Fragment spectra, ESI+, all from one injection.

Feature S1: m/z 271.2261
55.0547 / 23 = C4H7+
57.0703 / 76 = C4H9+
67.0546 / 33 = C5H7+
69.0702 / 79 = C5H9+
71.0495 / 56 = C4H7O+
73.0650 / 27 = C4H9O+
81.0700 / 70 = C6H9+
83.0856 / 68 = C6H11+
85.0649 / 100 = C5H9O+
95.0856 / 77 = C7H11+
97.1011 / 66 = C7H13+
99.0804 / 22 = C6H11O+
107.0857 / 21 = C8H11+
109.1012 / 48 = C8H13+
111.1168 / 34 = C8H15+
113.0963 / 20 = C7H13O+
121.1010 / 27 = C9H13+
123.1165 / 43 = C9H15+
133.1009 / 29 = C10H13+
135.1169 / 42 = C10H15+
137.1323 / 28 = C10H17+
147.1171 / 24 = C11H15+
192.9110 / 24
207.2110 / 21 = C15H27+ (loss of CH2O2 + H2O)
217.1950 / 50 = C16H25+ (loss of 3 H2O)
225.2211 / 25 = C15H29O+ (loss of CH2O2)
235.2060 / 29 = C16H27O+ (loss of 2 H2O)
271.2267 / 96 = C16H31O3+ precursor
Annotation: The ion is C16H31O3+. Likely class: Fatty Acyls. Elutes at 6.3 min.

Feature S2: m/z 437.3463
57.0703 / 36 = C4H9+
69.0701 / 3
71.0858 / 20 = C5H11+
73.0651 / 4
85.1013 / 41 = C6H13+
87.0436 / 4
89.0597 / 100 = C4H9O2+
90.9766 / 3
99.1168 / 4
133.0861 / 44 = C6H13O3+
155.0115 / 4
177.1119 / 6 = C8H17O4+
266.2837 / 54
283.1755 / 7 = C12H27O7+
284.2942 / 37
338.2939 / 4
420.2875 / 9
Annotation: Likely formula C23H48O7 ([M+H]+, ion C23H49O7+). Likely class: Organooxygen compounds. Elutes at 6.3 min.
Chance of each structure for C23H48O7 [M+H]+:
  CCCCCCCCCCCOCCOCCOCCOCCOCCOCCO: 0.46
  none of these: 0.54

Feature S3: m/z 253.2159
55.0547 / 36 = C4H7+
57.0340 / 33 = C3H5O+
57.0703 / 81 = C4H9+
67.0544 / 47 = C5H7+
69.0702 / 97 = C5H9+
71.0493 / 63 = C4H7O+
71.0858 / 9 = C5H11+
81.0701 / 98 = C6H9+
83.0857 / 58 = C6H11+
85.0648 / 45 = C5H9O+
91.0541 / 8 = C7H7+
93.0699 / 25 = C7H9+
95.0855 / 100 = C7H11+
97.1012 / 49 = C7H13+
99.0803 / 14 = C6H11O+
107.0856 / 9 = C8H11+
109.1012 / 75 = C8H13+
111.1166 / 11 = C8H15+
119.0855 / 10 = C9H11+
121.1010 / 11 = C9H13+
123.1166 / 26 = C9H15+
133.1009 / 15 = C10H13+
135.1168 / 13 = C10H15+
137.1327 / 11 = C10H17+
147.1165 / 9
149.1338 / 9
161.1326 / 13
217.1957 / 11 = C16H25+ (loss of 2 H2O)
Annotation: The ion is C16H29O2+. Likely class: Fatty Acyls. Elutes at 6.3 min.

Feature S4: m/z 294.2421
90.9766 / 5
94.0654 / 4 = C6H8N+
95.0855 / 4 = C7H11+
150.1277 / 14 = C10H16N+
220.1714 / 5
276.2321 / 27 = C18H30NO+ (loss of H2O)
294.2422 / 100 = C18H32NO2+ precursor
Annotation: Likely formula C18H31NO2 ([M+H]+, ion C18H32NO2+). Elutes at 6.7 min.
Chance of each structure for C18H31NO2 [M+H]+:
  CC(=CCC(C)C=C1CN2CCCC2C(C)(O)C1)C(C)O: 0.21
  17-cyanoheptadec-9-enoic acid, N#CCCCCCCCC=CCCCCCCCC(=O)O: 0.03
  none of these: 0.76

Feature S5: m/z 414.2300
107.0856 / 7 = C8H11+
119.0856 / 100 = C9H11+
129.0547 / 5 = C6H9O3+
135.0805 / 16 = C9H11O+
Annotation: Likely formula C24H28O5 ([M+NH4]+, ion C24H32NO5+). Elutes at 6.5 min.

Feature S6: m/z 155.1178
55.0548 / 9 = C4H7+
56.0500 / 10 = C3H6N+ (loss of C5H9NO)
58.0656 / 34 = C3H8N+ (loss of C5H7NO)
59.0608 / 48 = C2H7N2+ (loss of C6H8O)
60.0447 / 6 = C2H6NO+ (loss of C6H9N)
68.0500 / 5 = C4H6N+ (loss of C4H9NO)
69.0702 / 3
70.0655 / 4 = C4H8N+ (loss of C4H7NO)
72.0812 / 9 = C4H10N+ (loss of C4H5NO)
84.1023 / 4
85.0400 / 4
95.0605 / 7 = C5H7N2+ (loss of C3H8O)
96.0807 / 28 = C6H10N+ (loss of C2H5NO)
97.0650 / 19 = C6H9O+ (loss of C2H6N2)
98.0595 / 4
109.0761 / 100 = C6H9N2+ (loss of C2H6O)
112.0870 / 37
113.0710 / 33 = C5H9N2O+ (loss of C3H6)
113.0825 / 5
113.1073 / 95 = C6H13N2+ (loss of C2H2O)
114.0663 / 7
114.0917 / 32 = C6H12NO+ (loss of C2H3N)
129.1033 / 4
136.0883 / 4
137.0706 / 5
137.1068 / 4 = C8H13N2+ (loss of H2O)
155.1180 / 93 = C8H15N2O+ precursor
Annotation: The ion is C8H15N2O+. Elutes at 11.7 min.

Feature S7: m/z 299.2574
55.0548 / 28 = C4H7+
57.0704 / 90 = C4H9+
67.0546 / 43 = C5H7+
69.0703 / 52 = C5H9+
71.0859 / 96 = C5H11+
81.0336 / 23 = C5H5O+
81.0700 / 100 = C6H9+
83.0856 / 77 = C6H11+
85.1013 / 34 = C6H13+
93.0701 / 22 = C7H9+
95.0856 / 95 = C7H11+
97.1013 / 69 = C7H13+
107.0857 / 30 = C8H11+
109.0283 / 30
109.1013 / 48 = C8H13+
111.1169 / 24 = C8H15+
113.0592 / 10 = C6H9O2+
121.1012 / 12 = C9H13+
123.1166 / 39 = C9H15+
133.1012 / 28 = C10H13+
135.1169 / 10 = C10H15+
137.1323 / 23 = C10H17+
141.1276 / 49 = C9H17O+
155.1427 / 39 = C10H19O+
163.1484 / 11 = C12H19+
245.2268 / 37 = C18H29+ (loss of 3 H2O)
263.2371 / 19 = C18H31O+ (loss of 2 H2O)
299.2574 / 12 = C18H35O3+ precursor
Annotation: Likely formula C18H34O3 ([M+H]+, ion C18H35O3+). Likely class: Fatty Acyls. Elutes at 5.9 min.
Chance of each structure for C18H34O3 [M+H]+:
  9-Oxooctadecanoic acid, CCCCCCCCCC(=O)CCCCCCCC(=O)O: 0.46
  10-Oxooctadecanoic acid, CCCCCCCCC(=O)CCCCCCCCC(=O)O: 0.05
  FA 18:1+1O, CCCCCCCCC1OC1CCCCCCCC(=O)O: 0.04
  none of these: 0.45

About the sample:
Organism or sample type: Homo sapiens
Instrument: Q Exactive
Sample metadata: extract: 80% methanol; time: 16:00 h; material: saliva
Study: SEED - Saliva Dataset
